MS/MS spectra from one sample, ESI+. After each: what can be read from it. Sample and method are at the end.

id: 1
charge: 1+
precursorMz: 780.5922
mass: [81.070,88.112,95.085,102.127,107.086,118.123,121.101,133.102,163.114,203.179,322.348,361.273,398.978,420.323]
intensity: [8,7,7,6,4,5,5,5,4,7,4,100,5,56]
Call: The ion is C45H83NO7P+. Likely class: Glycerophospholipids. Estimated probability 1.00. Retention 10.3 min. CE 22.5.
Peak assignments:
- 81.070 C6H9+
- 88.112 C5H14N+
- 95.085 C7H11+
- 102.127 C6H16N+
- 107.086 C8H11+
- 118.123 C6H16NO+
- 121.101 C9H13+
- 133.102 C10H13+
- 203.179 C15H23+
- 322.348 C22H44N+
- 361.273 C23H37O3+
- 420.323 C22H47NO4P+

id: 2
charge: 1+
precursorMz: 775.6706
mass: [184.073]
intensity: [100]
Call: [M+H]+ of SM 39:0;O2, C44H91N2O6P (rule-based lipid annotation). Retention 10.3 min. CE 22.5.
Peak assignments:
- 184.073 C5H15NO4P+

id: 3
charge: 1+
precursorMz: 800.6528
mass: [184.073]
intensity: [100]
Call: [M+H]+ of PC O-38:2, C46H90NO7P (rule-based lipid annotation). Sum composition; the individual chains are not resolved. Retention 10.4 min. CE 22.5.
Peak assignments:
- 184.073 C5H15NO4P+

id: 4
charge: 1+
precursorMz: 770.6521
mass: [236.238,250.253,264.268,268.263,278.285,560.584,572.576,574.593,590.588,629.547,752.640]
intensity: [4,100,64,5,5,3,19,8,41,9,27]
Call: HexCer 39:1;O2, C45H87NO8, [M+H]+; hexosylceramide by its class-specific fragments. Retention 10.3 min. CE 22.5.
Peak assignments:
- 236.238 C16H30N+
- 250.253 C17H32N+
- 264.268 C18H34N+
- 268.263 C17H34NO+
- 278.285 C19H36N+
- 572.576 C39H74NO+
- 574.593 C39H76NO+
- 590.588 C39H76NO2+
- 752.640 C45H86NO7+ (H2O lost)

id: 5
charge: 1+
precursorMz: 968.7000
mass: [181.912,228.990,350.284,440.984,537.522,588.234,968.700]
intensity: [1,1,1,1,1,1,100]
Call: [M+Na]+ of Hex2Cer 40:1;O2, C52H99NO13. Another ion of the same compound would help confirm this. Estimated probability 0.93. Retention 10.4 min. CE 22.5.
Peak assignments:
- 350.284 C25H36N+
- 537.522 C35H69O3+
- 968.700 precursor

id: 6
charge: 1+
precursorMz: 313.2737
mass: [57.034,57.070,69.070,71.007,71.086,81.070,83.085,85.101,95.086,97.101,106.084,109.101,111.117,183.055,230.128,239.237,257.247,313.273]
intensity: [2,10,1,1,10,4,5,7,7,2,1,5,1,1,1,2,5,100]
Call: The ion is C19H37O3+. Likely class: Glycerolipids. Possibly formed in the source. Estimated probability 1.00. Retention 10.4 min. CE 22.5.
Peak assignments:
- 57.034 C3H5O+
- 57.070 C4H9+
- 69.070 C5H9+
- 71.086 C5H11+
- 81.070 C6H9+
- 83.085 C6H11+
- 85.101 C6H13+
- 95.086 C7H11+
- 97.101 C7H13+
- 109.101 C8H13+
- 111.117 C8H15+
- 239.237 C16H31O+ (C3H6O2 lost)
- 257.247 C16H33O2+ (C3H4O lost)
- 313.273 precursor

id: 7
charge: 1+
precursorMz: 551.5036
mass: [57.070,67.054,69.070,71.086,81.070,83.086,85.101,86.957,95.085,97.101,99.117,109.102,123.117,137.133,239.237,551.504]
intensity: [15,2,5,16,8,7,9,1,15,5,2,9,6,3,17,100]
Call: The ion is C35H67O4+. Likely class: Glycerolipids. Estimated probability 1.00. Retention 10.4 min. CE 22.5.
Peak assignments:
- 57.070 C4H9+
- 67.054 C5H7+
- 69.070 C5H9+
- 71.086 C5H11+
- 81.070 C6H9+
- 83.086 C6H11+
- 85.101 C6H13+
- 95.085 C7H11+
- 97.101 C7H13+
- 99.117 C7H15+
- 109.102 C8H13+
- 123.117 C9H15+
- 137.133 C10H17+
- 239.237 C16H31O+
- 551.504 precursor

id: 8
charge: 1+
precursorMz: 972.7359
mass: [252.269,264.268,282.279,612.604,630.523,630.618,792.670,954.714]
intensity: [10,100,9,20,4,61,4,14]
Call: Ion C54H102NO13+, likely [M+H]+ of C54H101NO13; structure open. Likely class: Sphingolipids. Estimated probability 0.96. Retention 10.3 min. CE 22.5.
Peak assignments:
- 252.269 C17H34N+
- 264.268 C18H34N+
- 282.279 C18H36NO+
- 630.618 C42H80NO2+

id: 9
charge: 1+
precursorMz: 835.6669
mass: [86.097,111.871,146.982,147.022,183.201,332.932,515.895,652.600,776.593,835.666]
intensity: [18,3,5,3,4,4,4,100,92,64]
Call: [M+Na]+ of SM 42:2;O2, C47H93N2O6P. Estimated probability 0.95. Retention 10.3 min. CE 22.5.
Peak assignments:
- 86.097 C5H12N+
- 146.982 C2H5NaO4P+
- 776.593 C44H84NNaO6P+ (C3H9N lost)
- 835.666 precursor

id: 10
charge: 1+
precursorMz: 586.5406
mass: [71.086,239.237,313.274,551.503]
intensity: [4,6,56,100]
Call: Lipid: DG 16:0_16:0 (C35H68O5, [M+NH4]+). Retention 10.4 min. CE 22.5.
Peak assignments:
- 239.237 C16H31O+
- 313.274 C19H37O3+
- 551.503 C35H67O4+ (H2O + NH3 lost)

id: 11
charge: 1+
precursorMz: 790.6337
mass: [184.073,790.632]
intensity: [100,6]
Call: The ion is C44H89NO8P+. Likely class: Glycerophospholipids. Estimated probability 0.99. Retention 10.4 min. CE 22.5.
Peak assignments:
- 184.073 C5H15NO4P+
- 790.632 precursor

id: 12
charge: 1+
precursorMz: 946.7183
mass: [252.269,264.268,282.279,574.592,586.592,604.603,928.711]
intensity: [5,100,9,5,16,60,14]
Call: Ion C52H100NO13+, likely [M+H]+ of C52H99NO13; structure open. Likely class: Sphingolipids. Estimated probability 1.00. Retention 10.4 min. CE 22.5.
Peak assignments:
- 252.269 C17H34N+
- 264.268 C18H34N+
- 282.279 C18H36NO+
- 574.592 C39H76NO+
- 586.592 C40H76NO+
- 604.603 C40H78NO2+
- 928.711 C52H98NO12+ (H2O lost)

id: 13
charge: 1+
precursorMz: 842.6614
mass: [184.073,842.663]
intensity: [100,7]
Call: Ion C48H93NO8P+, likely [M+H]+ of C48H92NO8P; structure open. Likely class: Glycerophospholipids. Estimated probability 1.00. Retention 10.4 min. CE 22.5.
Peak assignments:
- 184.073 C5H15NO4P+
- 842.663 precursor

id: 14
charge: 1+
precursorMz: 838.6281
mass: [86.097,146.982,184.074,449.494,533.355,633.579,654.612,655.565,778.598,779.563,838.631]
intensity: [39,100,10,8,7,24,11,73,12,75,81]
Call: [M+Na]+ of PC 38:1, C46H90NO8P. Another ion of the same compound would help confirm this. Estimated probability 0.93. Retention 10.4 min. CE 22.5.
Peak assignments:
- 86.097 C5H12N+
- 146.982 C2H5NaO4P+
- 533.355 C26H55NaO7P+
- 838.631 precursor

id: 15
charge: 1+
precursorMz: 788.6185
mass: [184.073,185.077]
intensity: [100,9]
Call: Ion C44H87NO8P+, likely [M+H]+ of C44H86NO8P; structure open. Estimated probability 0.99. Retention 10.4 min. CE 22.5.
Peak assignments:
- 184.073 C5H15NO4P+

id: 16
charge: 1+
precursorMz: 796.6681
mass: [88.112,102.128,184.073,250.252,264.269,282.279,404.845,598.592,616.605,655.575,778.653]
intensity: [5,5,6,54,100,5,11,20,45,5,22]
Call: HexCer 41:2;O2, C47H89NO8, [M+H]+; hexosylceramide by its class-specific fragments. Retention 10.3 min. CE 22.5.
Peak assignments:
- 88.112 C5H14N+
- 102.128 C6H16N+
- 250.252 C17H32N+
- 264.269 C18H34N+
- 282.279 C18H36NO+
- 598.592 C41H76NO+
- 616.605 C41H78NO2+
- 778.653 C47H88NO7+ (H2O lost)

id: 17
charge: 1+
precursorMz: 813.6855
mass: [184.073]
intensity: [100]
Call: [M+H]+ of SM 42:2;O2, C47H93N2O6P. Estimated probability 0.95. Retention 10.3 min. CE 22.5.
Peak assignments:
- 184.073 C5H15NO4P+

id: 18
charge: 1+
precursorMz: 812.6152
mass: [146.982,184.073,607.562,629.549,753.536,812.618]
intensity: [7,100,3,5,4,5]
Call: Ion C46H87NO8P+, likely [M+H]+ of C46H86NO8P; structure open. Likely class: Glycerophospholipids. Estimated probability 0.97. Retention 10.4 min. CE 22.5.
Peak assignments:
- 184.073 C5H15NO4P+
- 629.549 C41H73O4+
- 812.618 precursor

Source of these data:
Organism: Homo sapiens
Instrument: Thermo Q Exactive Orbitrap
Treatment: desaturase inhibitor
Strain: HepG2
Time: 24 h
Method: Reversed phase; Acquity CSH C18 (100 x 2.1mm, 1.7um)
Material: HepG2 cells
Title: Monophasic lipidomics extraction in cancer cell line
